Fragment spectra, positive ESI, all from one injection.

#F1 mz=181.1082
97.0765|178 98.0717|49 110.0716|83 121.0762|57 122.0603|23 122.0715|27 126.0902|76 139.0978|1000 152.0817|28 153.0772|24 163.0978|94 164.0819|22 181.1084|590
Composition C8H13N4O+; not identified further. Estimated probability 1.00. RT 1.4 min.
Peak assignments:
  m/z 181.1084 C8H13N4O+ (precursor)
  m/z 163.0978 C8H11N4+ (H2O lost)
  m/z 139.0978 C6H11N4+ (C2H2O lost)
  m/z 121.0762 C7H9N2+ (CH4N2O lost)
  m/z 110.0716 C5H8N3+ (C3H5NO lost)
  m/z 98.0717 C4H8N3+ (C4H5NO lost)
  m/z 97.0765 C5H9N2+ (C3H4N2O lost)

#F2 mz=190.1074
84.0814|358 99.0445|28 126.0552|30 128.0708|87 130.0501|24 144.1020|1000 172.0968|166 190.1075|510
Composition C8H16NO4+; not identified further. Class: Carboxylic acids and derivatives. Estimated probability 1.00. RT 1.5 min.
Peak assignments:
  m/z 190.1075 C8H16NO4+ (precursor)
  m/z 172.0968 C8H14NO3+ (H2O lost)
  m/z 144.1020 C7H14NO2+ (CH2O2 lost)
  m/z 128.0708 C6H10NO2+ (C2H6O2 lost)
  m/z 84.0814 C5H10N+ (C3H6O4 lost)

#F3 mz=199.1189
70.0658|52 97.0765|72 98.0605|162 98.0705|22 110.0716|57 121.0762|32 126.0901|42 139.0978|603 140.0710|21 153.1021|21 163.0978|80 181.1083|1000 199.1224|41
Composition C8H15N4O2+; not identified further. Estimated probability 1.00. RT 1.5 min.
Peak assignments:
  m/z 181.1083 C8H13N4O+ (H2O lost)
  m/z 163.0978 C8H11N4+ (2 H2O lost)
  m/z 139.0978 C6H11N4+ (C2H4O2 lost)
  m/z 110.0716 C5H8N3+ (C3H7NO2 lost)
  m/z 98.0605 C5H8NO+ (C3H7N3O lost)
  m/z 97.0765 C5H9N2+ (C3H6N2O2 lost)
  m/z 70.0658 C4H8N+ (C4H7N3O2 lost)

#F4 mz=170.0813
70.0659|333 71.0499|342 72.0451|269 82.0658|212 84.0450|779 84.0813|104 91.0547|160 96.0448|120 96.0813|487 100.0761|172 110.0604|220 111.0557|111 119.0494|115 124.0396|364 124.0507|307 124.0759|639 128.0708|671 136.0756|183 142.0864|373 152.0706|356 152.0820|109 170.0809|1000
Composition C8H12NO3+; not identified further. Estimated probability 0.99. RT 1.5 min.
Peak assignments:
  m/z 170.0809 C8H12NO3+ (precursor)
  m/z 152.0706 C8H10NO2+ (H2O lost)
  m/z 142.0864 C7H12NO2+ (CO lost)
  m/z 128.0708 C6H10NO2+ (C2H2O lost)
  m/z 124.0759 C7H10NO+ (CH2O2 lost)
  m/z 124.0396 C6H6NO2+ (C2H6O lost)
  m/z 110.0604 C6H8NO+ (C2H4O2 lost)
  m/z 100.0761 C5H10NO+ (C3H2O2 lost)
  m/z 96.0813 C6H10N+ (C2H2O3 lost)
  m/z 96.0448 C5H6NO+ (C3H6O2 lost)
  m/z 91.0547 C7H7+ (CH5NO3 lost)
  m/z 84.0813 C5H10N+ (C3H2O3 lost)
  m/z 84.0450 C4H6NO+ (C4H6O2 lost)
  m/z 82.0658 C5H8N+ (C3H4O3 lost)
  m/z 72.0451 C3H6NO+ (C5H6O2 lost)
  m/z 71.0499 C4H7O+ (C4H5NO2 lost)
  m/z 70.0659 C4H8N+ (C4H4O3 lost)

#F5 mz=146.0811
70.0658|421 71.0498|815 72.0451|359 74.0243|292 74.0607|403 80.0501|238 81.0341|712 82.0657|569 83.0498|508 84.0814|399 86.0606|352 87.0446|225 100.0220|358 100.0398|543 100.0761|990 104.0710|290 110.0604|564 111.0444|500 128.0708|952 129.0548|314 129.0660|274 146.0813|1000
Likely formula C6H11NO3 ([M+H]+, ion C6H12NO3+). Estimated probability 0.76. RT 1.5 min.
Peak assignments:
  m/z 146.0813 C6H12NO3+ (precursor)
  m/z 129.0548 C6H9O3+ (NH3 lost)
  m/z 128.0708 C6H10NO2+ (H2O lost)
  m/z 111.0444 C6H7O2+ (H2O + NH3 lost)
  m/z 110.0604 C6H8NO+ (2 H2O lost)
  m/z 104.0710 C4H10NO2+ (C2H2O lost)
  m/z 100.0761 C5H10NO+ (CH2O2 lost)
  m/z 100.0398 C4H6NO2+ (C2H6O lost)
  m/z 87.0446 C4H7O2+ (C2H5NO lost)
  m/z 86.0606 C4H8NO+ (C2H4O2 lost)
  m/z 84.0814 C5H10N+ (CH2O3 lost)
  m/z 83.0498 C5H7O+ (CH5NO2 lost)
  m/z 82.0657 C5H8N+ (CH2O2 + H2O lost)
  m/z 81.0341 C5H5O+ (CH7NO2 lost)
  m/z 80.0501 C5H6N+ (CH6O3 lost)
  m/z 74.0607 C3H8NO+ (C3H4O2 lost)
  m/z 74.0243 C2H4NO2+ (C4H8O lost)
  m/z 72.0451 C3H6NO+ (C3H6O2 lost)
  m/z 71.0498 C4H7O+ (C2H5NO2 lost)
  m/z 70.0658 C4H8N+ (C2H4O3 lost)

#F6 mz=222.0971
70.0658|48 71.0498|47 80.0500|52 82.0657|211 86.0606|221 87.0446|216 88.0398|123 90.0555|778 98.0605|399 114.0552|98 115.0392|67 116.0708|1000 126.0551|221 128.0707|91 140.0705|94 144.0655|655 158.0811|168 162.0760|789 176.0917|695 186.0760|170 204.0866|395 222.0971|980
Level 3: related to the [M+H]+ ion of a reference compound, O=C(O)CC(NCC(O)C(O)CO)C(=O)O, with -O (-15.9949 Da). Formula C8H15NO6, [M+H]+. Treat the relationship as a lead only. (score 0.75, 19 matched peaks). RT 1.5 min.
Peak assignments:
  m/z 222.0971 C8H16NO6+ (precursor)
  m/z 204.0866 C8H14NO5+ (H2O lost)
  m/z 186.0760 C8H12NO4+ (2 H2O lost)
  m/z 176.0917 C7H14NO4+ (CH2O2 lost)
  m/z 162.0760 C6H12NO4+ (C2H4O2 lost)
  m/z 158.0811 C7H12NO3+ (CH2O2 + H2O lost)
  m/z 144.0655 C6H10NO3+ (C2H6O3 lost)
  m/z 140.0705 C7H10NO2+ (CH6O4 lost)
  m/z 126.0551 C6H8NO2+ (C2H8O4 lost)
  m/z 116.0708 C5H10NO2+ (C3H6O4 lost)
  m/z 114.0552 C5H8NO2+ (C3H8O4 lost)
  m/z 98.0605 C5H8NO+ (C3H8O5 lost)
  m/z 88.0398 C3H6NO2+ (C5H10O4 lost)
  m/z 87.0446 C4H7O2+ (C4H9NO4 lost)
  m/z 86.0606 C4H8NO+ (C4H8O5 lost)
  m/z 80.0500 C5H6N+ (C3H10O6 lost)
  m/z 71.0498 C4H7O+ (C4H9NO5 lost)

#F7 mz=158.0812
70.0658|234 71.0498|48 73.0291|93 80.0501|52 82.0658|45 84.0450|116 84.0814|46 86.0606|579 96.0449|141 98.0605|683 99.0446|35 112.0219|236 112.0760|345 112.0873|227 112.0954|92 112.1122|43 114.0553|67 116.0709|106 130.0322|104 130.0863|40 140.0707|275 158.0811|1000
Composition C7H12NO3+; not identified further. Estimated probability 0.99. Co-elutes with F6, which gives this ion as a fragment: possibly formed in the source. RT 1.6 min.
Peak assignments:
  m/z 158.0811 C7H12NO3+ (precursor)
  m/z 140.0707 C7H10NO2+ (H2O lost)
  m/z 130.0863 C6H12NO2+ (CO lost)
  m/z 116.0709 C5H10NO2+ (C2H2O lost)
  m/z 114.0553 C5H8NO2+ (C2H4O lost)
  m/z 112.0760 C6H10NO+ (CH2O2 lost)
  m/z 99.0446 C5H7O2+ (C2H5NO lost)
  m/z 98.0605 C5H8NO+ (C2H4O2 lost)
  m/z 96.0449 C5H6NO+ (C2H6O2 lost)
  m/z 86.0606 C4H8NO+ (C3H4O2 lost)
  m/z 84.0814 C5H10N+ (C2H2O3 lost)
  m/z 84.0450 C4H6NO+ (C3H6O2 lost)
  m/z 82.0658 C5H8N+ (C2H4O3 lost)
  m/z 80.0501 C5H6N+ (C2H6O3 lost)
  m/z 73.0291 C3H5O2+ (C4H7NO lost)
  m/z 71.0498 C4H7O+ (C3H5NO2 lost)
  m/z 70.0658 C4H8N+ (C3H4O3 lost)

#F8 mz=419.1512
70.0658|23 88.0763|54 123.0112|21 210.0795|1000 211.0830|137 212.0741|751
Composition C14H31N2O8S2+; not identified further. Class: Oxazinanes. Estimated probability 0.97. RT 1.6 min.
Peak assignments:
  m/z 212.0741 C10H14NO2S+
  m/z 210.0795 C7H16NO4S+
  m/z 88.0763 C4H10NO+

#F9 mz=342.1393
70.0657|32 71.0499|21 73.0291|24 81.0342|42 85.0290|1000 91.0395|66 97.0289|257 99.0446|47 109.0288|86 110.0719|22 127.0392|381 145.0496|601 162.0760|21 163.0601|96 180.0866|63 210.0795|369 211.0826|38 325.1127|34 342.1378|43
Likely formula C12H20O10 ([M+NH4]+, ion C12H24NO10+). Estimated probability 0.99. RT 1.6 min.
Peak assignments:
  m/z 342.1378 C12H24NO10+ (precursor)
  m/z 180.0866 C6H14NO5+ (C6H10O5 lost)
  m/z 163.0601 C6H11O5+ (C6H13NO5 lost)
  m/z 145.0496 C6H9O4+ (C6H15NO6 lost)
  m/z 127.0392 C6H7O3+
  m/z 109.0288 C6H5O2+
  m/z 99.0446 C5H7O2+
  m/z 97.0289 C5H5O2+
  m/z 91.0395 C3H7O3+
  m/z 85.0290 C4H5O2+
  m/z 81.0342 C5H5O+
Chance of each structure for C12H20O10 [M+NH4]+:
  OCC1OC(OC2(CO)OC3COC2C3O)C(O)C(O)C1O, p=0.05
  OCC1OC(OC2C3COC(O3)C(O)C2O)C(O)C(O)C1O, p=0.05
  OCC1OC2OC3C(OC(CO)C(O)C3O)OC2C(O)C1O, p=0.04
  none of these, p=0.86

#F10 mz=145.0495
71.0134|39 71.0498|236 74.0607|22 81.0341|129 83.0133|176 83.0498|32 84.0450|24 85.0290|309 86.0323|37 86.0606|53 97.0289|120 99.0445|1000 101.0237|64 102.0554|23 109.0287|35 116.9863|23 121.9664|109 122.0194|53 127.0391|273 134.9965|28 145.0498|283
Composition C6H9O4+; not identified further. Estimated probability 1.00. Possibly an in-source product of F9. RT 1.7 min.
Peak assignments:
  m/z 145.0498 C6H9O4+ (precursor)
  m/z 127.0391 C6H7O3+ (H2O lost)
  m/z 101.0237 C4H5O3+ (C2H4O lost)
  m/z 99.0445 C5H7O2+ (CH2O2 lost)
  m/z 97.0289 C5H5O2+ (CH4O2 lost)
  m/z 85.0290 C4H5O2+ (C2H4O2 lost)
  m/z 83.0133 C4H3O2+ (C2H6O2 lost)
  m/z 81.0341 C5H5O+ (CH2O2 + H2O lost)
  m/z 71.0498 C4H7O+ (C2H2O3 lost)

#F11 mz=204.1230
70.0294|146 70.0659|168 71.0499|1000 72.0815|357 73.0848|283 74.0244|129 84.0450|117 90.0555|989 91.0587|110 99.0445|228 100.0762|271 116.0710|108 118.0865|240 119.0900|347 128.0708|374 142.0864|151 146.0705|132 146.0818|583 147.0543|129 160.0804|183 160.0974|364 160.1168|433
Composition C9H18NO4+; not identified further. Estimated probability 1.00. RT 1.7 min.
Peak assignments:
  m/z 160.0974 C7H14NO3+ (C2H4O lost)
  m/z 146.0818 C6H12NO3+ (C3H6O lost)
  m/z 142.0864 C7H12NO2+ (C2H6O2 lost)
  m/z 128.0708 C6H10NO2+ (C3H8O2 lost)
  m/z 118.0865 C5H12NO2+ (C4H6O2 lost)
  m/z 116.0710 C5H10NO2+ (C4H8O2 lost)
  m/z 100.0762 C5H10NO+ (C4H8O3 lost)
  m/z 99.0445 C5H7O2+ (C4H11NO2 lost)
  m/z 90.0555 C3H8NO2+ (C6H10O2 lost)
  m/z 84.0450 C4H6NO+ (C5H12O3 lost)
  m/z 74.0244 C2H4NO2+ (C7H14O2 lost)
  m/z 72.0815 C4H10N+ (C5H8O4 lost)
  m/z 71.0499 C4H7O+ (C5H11NO3 lost)
  m/z 70.0659 C4H8N+ (C5H10O4 lost)
  m/z 70.0294 C3H4NO+ (C6H14O3 lost)

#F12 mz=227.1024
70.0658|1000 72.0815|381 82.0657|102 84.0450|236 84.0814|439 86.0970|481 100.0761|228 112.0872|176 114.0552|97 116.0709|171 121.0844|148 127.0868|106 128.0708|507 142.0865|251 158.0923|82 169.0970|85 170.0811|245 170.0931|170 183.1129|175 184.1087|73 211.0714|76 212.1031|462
Likely formula C10H14N2O4 ([M+H]+, ion C10H15N2O4+). Estimated probability 0.84. RT 1.7 min.
Peak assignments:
  m/z 211.0714 C9H11N2O4+ (CH4 lost)
  m/z 183.1129 C9H15N2O2+ (CO2 lost)
  m/z 170.0811 C8H12NO3+ (C2H3NO lost)
  m/z 169.0970 C8H13N2O2+ (C2H2O2 lost)
  m/z 142.0865 C7H12NO2+ (C3H3NO2 lost)
  m/z 128.0708 C6H10NO2+ (C4H5NO2 lost)
  m/z 127.0868 C6H11N2O+ (C4H4O3 lost)
  m/z 116.0709 C5H10NO2+ (C5H5NO2 lost)
  m/z 114.0552 C5H8NO2+ (C5H7NO2 lost)
  m/z 100.0761 C5H10NO+ (C5H5NO3 lost)
  m/z 86.0970 C5H12N+ (C5H3NO4 lost)
  m/z 84.0814 C5H10N+ (C5H5NO4 lost)
  m/z 84.0450 C4H6NO+ (C6H9NO3 lost)
  m/z 82.0657 C5H8N+ (C5H7NO4 lost)
  m/z 72.0815 C4H10N+ (C6H5NO4 lost)
  m/z 70.0658 C4H8N+ (C6H7NO4 lost)

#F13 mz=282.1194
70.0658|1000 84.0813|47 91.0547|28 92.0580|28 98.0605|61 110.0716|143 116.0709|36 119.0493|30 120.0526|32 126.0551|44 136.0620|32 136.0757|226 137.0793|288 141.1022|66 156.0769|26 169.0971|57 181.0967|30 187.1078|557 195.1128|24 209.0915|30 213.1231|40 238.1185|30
Likely formula C11H15N5O4 ([M+H]+, ion C11H16N5O4+). Estimated probability 0.88. RT 1.7 min.
Peak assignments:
  m/z 187.1078 C8H15N2O3+ (C3HN3O lost)
  m/z 169.0971 C8H13N2O2+ (C3H3N3O2 lost)
  m/z 141.1022 C7H13N2O+ (C4H3N3O3 lost)
  m/z 136.0757 C8H10NO+ (C3H6N4O3 lost)
  m/z 126.0551 C6H8NO2+ (C5H8N4O2 lost)
  m/z 110.0716 C5H8N3+ (C6H8N2O4 lost)
  m/z 98.0605 C5H8NO+ (C6H8N4O3 lost)
  m/z 84.0813 C5H10N+ (C6H6N4O4 lost)
  m/z 70.0658 C4H8N+

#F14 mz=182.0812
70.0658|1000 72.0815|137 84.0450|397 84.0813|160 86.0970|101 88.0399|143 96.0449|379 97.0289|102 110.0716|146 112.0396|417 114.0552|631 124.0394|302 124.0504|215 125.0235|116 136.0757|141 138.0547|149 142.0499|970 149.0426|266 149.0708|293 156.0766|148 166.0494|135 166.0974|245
Composition C9H12NO3+; not identified further. Estimated probability 0.99. RT 1.8 min.
Peak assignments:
  m/z 166.0494 C8H8NO3+ (CH4 lost)
  m/z 142.0499 C6H8NO3+ (C3H4 lost)
  m/z 138.0547 C7H8NO2+ (C2H4O lost)
  m/z 136.0757 C8H10NO+ (CH2O2 lost)
  m/z 125.0235 C6H5O3+ (C3H7N lost)
  m/z 124.0394 C6H6NO2+ (C3H6O lost)
  m/z 114.0552 C5H8NO2+ (C4H4O lost)
  m/z 112.0396 C5H6NO2+ (C4H6O lost)
  m/z 97.0289 C5H5O2+ (C4H7NO lost)
  m/z 96.0449 C5H6NO+ (C4H6O2 lost)
  m/z 88.0399 C3H6NO2+ (C6H6O lost)
  m/z 84.0813 C5H10N+ (C4H2O3 lost)
  m/z 84.0450 C4H6NO+ (C5H6O2 lost)
  m/z 70.0658 C4H8N+ (C5H4O3 lost)

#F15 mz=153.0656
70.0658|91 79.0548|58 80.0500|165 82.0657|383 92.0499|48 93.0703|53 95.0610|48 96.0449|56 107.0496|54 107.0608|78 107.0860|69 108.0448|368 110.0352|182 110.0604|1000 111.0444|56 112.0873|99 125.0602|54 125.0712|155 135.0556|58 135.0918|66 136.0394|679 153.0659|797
Likely formula C7H8N2O2 ([M+H]+, ion C7H9N2O2+). Estimated probability 0.71. RT 1.9 min.
Peak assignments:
  m/z 153.0659 C7H9N2O2+ (precursor)
  m/z 136.0394 C7H6NO2+ (NH3 lost)
  m/z 135.0556 C7H7N2O+ (H2O lost)
  m/z 125.0712 C6H9N2O+ (CO lost)
  m/z 111.0444 C6H7O2+ (CH2N2 lost)
  m/z 110.0604 C6H8NO+ (HNCO lost)
  m/z 108.0448 C6H6NO+ (CH3NO lost)
  m/z 107.0608 C6H7N2+ (CH2O2 lost)
  m/z 96.0449 C5H6NO+ (C2H3NO lost)
  m/z 95.0610 C5H7N2+ (C2H2O2 lost)
  m/z 92.0499 C6H6N+ (CH3NO2 lost)
  m/z 82.0657 C5H8N+ (C2HNO2 lost)
  m/z 80.0500 C5H6N+ (C2H3NO2 lost)
  m/z 79.0548 C6H7+ (CH2N2O2 lost)
  m/z 70.0658 C4H8N+ (C3HNO2 lost)

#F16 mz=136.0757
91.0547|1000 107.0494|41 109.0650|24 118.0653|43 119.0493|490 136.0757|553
Composition C8H10NO+; not identified further. Estimated probability 1.00. RT 1.9 min.
Peak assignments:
  m/z 136.0757 C8H10NO+ (precursor)
  m/z 119.0493 C8H7O+ (NH3 lost)
  m/z 118.0653 C8H8N+ (H2O lost)
  m/z 107.0494 C7H7O+ (CH3N lost)
  m/z 91.0547 C7H7+ (CH3NO lost)

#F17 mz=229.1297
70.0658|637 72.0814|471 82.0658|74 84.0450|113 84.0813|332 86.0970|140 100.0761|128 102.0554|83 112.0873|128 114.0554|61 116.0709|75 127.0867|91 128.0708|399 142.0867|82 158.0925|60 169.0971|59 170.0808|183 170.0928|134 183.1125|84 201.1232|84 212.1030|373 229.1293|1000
Likely formula C9H16N4O3 ([M+H]+, ion C9H17N4O3+). Class: Carboxylic acids and derivatives. Estimated probability 0.75. RT 2.1 min.
Peak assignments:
  m/z 229.1293 C9H17N4O3+ (precursor)
  m/z 212.1030 C9H14N3O3+ (NH3 lost)
  m/z 170.0928 C7H12N3O2+ (C2H5NO lost)
  m/z 170.0808 C8H12NO3+ (CH5N3 lost)
  m/z 169.0971 C8H13N2O2+ (CH4N2O lost)
  m/z 158.0925 C6H12N3O2+ (C3H5NO lost)
  m/z 142.0867 C7H12NO2+ (C2H5N3O lost)
  m/z 128.0708 C6H10NO2+ (C3H7N3O lost)
  m/z 127.0867 C6H11N2O+ (C3H6N2O2 lost)
  m/z 116.0709 C5H10NO2+ (C4H7N3O lost)
  m/z 114.0554 C5H8NO2+ (C4H9N3O lost)
  m/z 112.0873 C5H10N3+ (C4H7NO3 lost)
  m/z 102.0554 C4H8NO2+ (C5H9N3O lost)
  m/z 100.0761 C5H10NO+ (C4H7N3O2 lost)
  m/z 86.0970 C5H12N+ (C4H5N3O3 lost)
  m/z 84.0813 C5H10N+ (C4H7N3O3 lost)
  m/z 84.0450 C4H6NO+ (C5H11N3O2 lost)
  m/z 82.0658 C5H8N+ (C4H9N3O3 lost)
  m/z 72.0814 C4H10N+ (C5H7N3O3 lost)
  m/z 70.0658 C4H8N+ (C5H9N3O3 lost)

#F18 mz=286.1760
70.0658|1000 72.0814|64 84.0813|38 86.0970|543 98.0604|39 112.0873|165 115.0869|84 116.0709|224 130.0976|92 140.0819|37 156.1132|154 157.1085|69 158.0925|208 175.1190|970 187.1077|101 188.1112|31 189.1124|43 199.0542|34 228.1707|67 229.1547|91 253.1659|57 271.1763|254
Likely formula C13H23N3O4 ([M+H]+, ion C13H24N3O4+). Estimated probability 0.99. RT 2.2 min.
Peak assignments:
  m/z 229.1547 C11H21N2O3+ (C2H3NO lost)
  m/z 228.1707 C11H22N3O2+ (C2H2O2 lost)
  m/z 189.1124 C9H17O4+ (C4H7N3 lost)
  m/z 187.1077 C8H15N2O3+ (C5H9NO lost)
  m/z 158.0925 C6H12N3O2+ (C7H12O2 lost)
  m/z 156.1132 C7H14N3O+ (C6H10O3 lost)
  m/z 130.0976 C5H12N3O+ (C8H12O3 lost)
  m/z 116.0709 C5H10NO2+ (C8H14N2O2 lost)
  m/z 115.0869 C5H11N2O+ (C8H13NO3 lost)
  m/z 112.0873 C5H10N3+ (C8H14O4 lost)
  m/z 86.0970 C5H12N+
  m/z 72.0814 C4H10N+
  m/z 70.0658 C4H8N+

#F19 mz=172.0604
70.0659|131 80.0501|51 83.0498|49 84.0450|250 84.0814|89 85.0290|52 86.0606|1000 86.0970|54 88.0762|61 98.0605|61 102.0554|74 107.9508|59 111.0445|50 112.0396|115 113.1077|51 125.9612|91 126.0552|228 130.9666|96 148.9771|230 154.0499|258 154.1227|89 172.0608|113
Composition C7H10NO4+; not identified further. Estimated probability 0.99. RT 2.2 min.
Peak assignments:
  m/z 172.0608 C7H10NO4+ (precursor)
  m/z 154.0499 C7H8NO3+ (H2O lost)
  m/z 126.0552 C6H8NO2+ (CH2O2 lost)
  m/z 112.0396 C5H6NO2+ (C2H4O2 lost)
  m/z 111.0445 C6H7O2+ (CH3NO2 lost)
  m/z 102.0554 C4H8NO2+ (C3H2O2 lost)
  m/z 98.0605 C5H8NO+ (C2H2O3 lost)
  m/z 88.0762 C4H10NO+ (C3O3 lost)
  m/z 86.0606 C4H8NO+ (C3H2O3 lost)
  m/z 85.0290 C4H5O2+ (C3H5NO2 lost)
  m/z 84.0814 C5H10N+ (C2O4 lost)
  m/z 84.0450 C4H6NO+ (C3H4O3 lost)
  m/z 83.0498 C5H7O+ (C2H3NO3 lost)
  m/z 80.0501 C5H6N+ (C2H4O4 lost)
  m/z 70.0659 C4H8N+ (C3H2O4 lost)

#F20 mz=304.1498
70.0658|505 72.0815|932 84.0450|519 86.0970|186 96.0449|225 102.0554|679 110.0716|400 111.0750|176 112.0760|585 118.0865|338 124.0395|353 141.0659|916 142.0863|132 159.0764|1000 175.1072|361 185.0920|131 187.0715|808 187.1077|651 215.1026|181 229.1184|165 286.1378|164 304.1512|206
Likely formula C12H21N3O6 ([M+H]+, ion C12H22N3O6+). Estimated probability 0.96. RT 2.2 min.
Peak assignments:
  m/z 304.1512 C12H22N3O6+ (precursor)
  m/z 229.1184 C10H17N2O4+ (C2H5NO2 lost)
  m/z 215.1026 C9H15N2O4+ (C3H7NO2 lost)
  m/z 187.1077 C8H15N2O3+ (C4H7NO3 lost)
  m/z 187.0715 C7H11N2O4+ (C5H11NO2 lost)
  m/z 185.0920 C8H13N2O3+ (C4H9NO3 lost)
  m/z 175.1072 C7H15N2O3+ (C5H7NO3 lost)
  m/z 159.0764 C6H11N2O3+ (C6H11NO3 lost)
  m/z 142.0863 C7H12NO2+ (C5H10N2O4 lost)
  m/z 141.0659 C6H9N2O2+ (C6H13NO4 lost)
  m/z 124.0395 C6H6NO2+ (C6H16N2O4 lost)
  m/z 118.0865 C5H12NO2+ (C7H10N2O4 lost)
  m/z 112.0760 C6H10NO+ (C6H12N2O5 lost)
  m/z 110.0716 C5H8N3+ (C7H14O6 lost)
  m/z 102.0554 C4H8NO2+
  m/z 96.0449 C5H6NO+
  m/z 86.0970 C5H12N+
  m/z 84.0450 C4H6NO+
  m/z 72.0815 C4H10N+
  m/z 70.0658 C4H8N+

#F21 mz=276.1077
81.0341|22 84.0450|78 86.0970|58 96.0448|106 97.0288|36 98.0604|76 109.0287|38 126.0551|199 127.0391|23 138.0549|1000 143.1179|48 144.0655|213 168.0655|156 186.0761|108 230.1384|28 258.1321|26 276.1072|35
Composition C11H18NO7+; not identified further. Class: Organooxygen compounds. Estimated probability 1.00. RT 2.3 min.
Peak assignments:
  m/z 276.1072 C11H18NO7+ (precursor)
  m/z 186.0761 C8H12NO4+ (C3H6O3 lost)
  m/z 168.0655 C8H10NO3+ (C3H8O4 lost)
  m/z 144.0655 C6H10NO3+ (C5H8O4 lost)
  m/z 138.0549 C7H8NO2+ (C4H10O5 lost)
  m/z 126.0551 C6H8NO2+ (C5H10O5 lost)
  m/z 98.0604 C5H8NO+ (C6H10O6 lost)
  m/z 96.0448 C5H6NO+ (C6H12O6 lost)
  m/z 86.0970 C5H12N+ (C6H6O7 lost)
  m/z 84.0450 C4H6NO+ (C7H12O6 lost)

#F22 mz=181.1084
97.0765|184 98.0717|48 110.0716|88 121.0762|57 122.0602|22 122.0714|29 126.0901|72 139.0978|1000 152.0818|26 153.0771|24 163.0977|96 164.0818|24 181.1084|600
Likely formula C8H12N4O ([M+H]+, ion C8H13N4O+). Estimated probability 0.97. RT 2.3 min.
Peak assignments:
  m/z 181.1084 C8H13N4O+ (precursor)
  m/z 163.0977 C8H11N4+ (H2O lost)
  m/z 139.0978 C6H11N4+ (C2H2O lost)
  m/z 121.0762 C7H9N2+ (CH4N2O lost)
  m/z 110.0716 C5H8N3+ (C3H5NO lost)
  m/z 98.0717 C4H8N3+ (C4H5NO lost)
  m/z 97.0765 C5H9N2+ (C3H4N2O lost)

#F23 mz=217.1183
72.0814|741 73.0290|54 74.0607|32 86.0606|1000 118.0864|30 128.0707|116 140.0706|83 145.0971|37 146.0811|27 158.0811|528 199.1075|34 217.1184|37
Likely formula C9H16N2O4 ([M+H]+, ion C9H17N2O4+). Class: Carboxylic acids and derivatives. Estimated probability 0.87. RT 2.3 min.
Peak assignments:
  m/z 217.1184 C9H17N2O4+ (precursor)
  m/z 158.0811 C7H12NO3+ (C2H5NO lost)
  m/z 140.0706 C7H10NO2+ (C2H7NO2 lost)
  m/z 128.0707 C6H10NO2+ (C3H7NO2 lost)
  m/z 86.0606 C4H8NO+ (C5H9NO3 lost)
  m/z 73.0290 C3H5O2+ (C6H12N2O2 lost)
  m/z 72.0814 C4H10N+ (C5H7NO4 lost)

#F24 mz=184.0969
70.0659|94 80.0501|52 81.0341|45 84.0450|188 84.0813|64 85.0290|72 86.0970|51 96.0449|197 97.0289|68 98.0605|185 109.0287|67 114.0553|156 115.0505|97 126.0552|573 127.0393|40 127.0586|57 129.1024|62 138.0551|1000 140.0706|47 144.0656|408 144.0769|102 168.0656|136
Composition C9H14NO3+; not identified further. Estimated probability 0.99. RT 2.3 min.
Peak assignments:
  m/z 168.0656 C8H10NO3+ (CH4 lost)
  m/z 144.0656 C6H10NO3+ (C3H4 lost)
  m/z 140.0706 C7H10NO2+ (C2H4O lost)
  m/z 138.0551 C7H8NO2+ (C2H6O lost)
  m/z 126.0552 C6H8NO2+ (C3H6O lost)
  m/z 114.0553 C5H8NO2+ (C4H6O lost)
  m/z 109.0287 C6H5O2+ (C3H9NO lost)
  m/z 98.0605 C5H8NO+ (C4H6O2 lost)
  m/z 97.0289 C5H5O2+ (C4H9NO lost)
  m/z 96.0449 C5H6NO+ (C4H8O2 lost)
  m/z 86.0970 C5H12N+ (C4H2O3 lost)
  m/z 85.0290 C4H5O2+ (C5H9NO lost)
  m/z 84.0813 C5H10N+ (C4H4O3 lost)
  m/z 84.0450 C4H6NO+ (C5H8O2 lost)
  m/z 81.0341 C5H5O+ (C4H9NO2 lost)
  m/z 80.0501 C5H6N+ (C4H8O3 lost)
  m/z 70.0659 C4H8N+ (C5H6O3 lost)

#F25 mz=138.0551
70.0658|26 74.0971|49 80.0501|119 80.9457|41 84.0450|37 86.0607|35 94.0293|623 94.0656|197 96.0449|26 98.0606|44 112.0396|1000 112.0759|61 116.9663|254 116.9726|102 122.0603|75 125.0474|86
Composition C7H8NO2+; not identified further. Estimated probability 0.99. RT 2.3 min.
Peak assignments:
  m/z 112.0396 C5H6NO2+ (C2H2 lost)
  m/z 94.0656 C6H8N+ (CO2 lost)
  m/z 94.0293 C5H4NO+ (C2H4O lost)
  m/z 80.0501 C5H6N+ (C2H2O2 lost)

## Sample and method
Source: Streptomyces clavuligerus
Acquired on: Q Exactive
Extract: methanol
Genotype: nocE overexpression
Project: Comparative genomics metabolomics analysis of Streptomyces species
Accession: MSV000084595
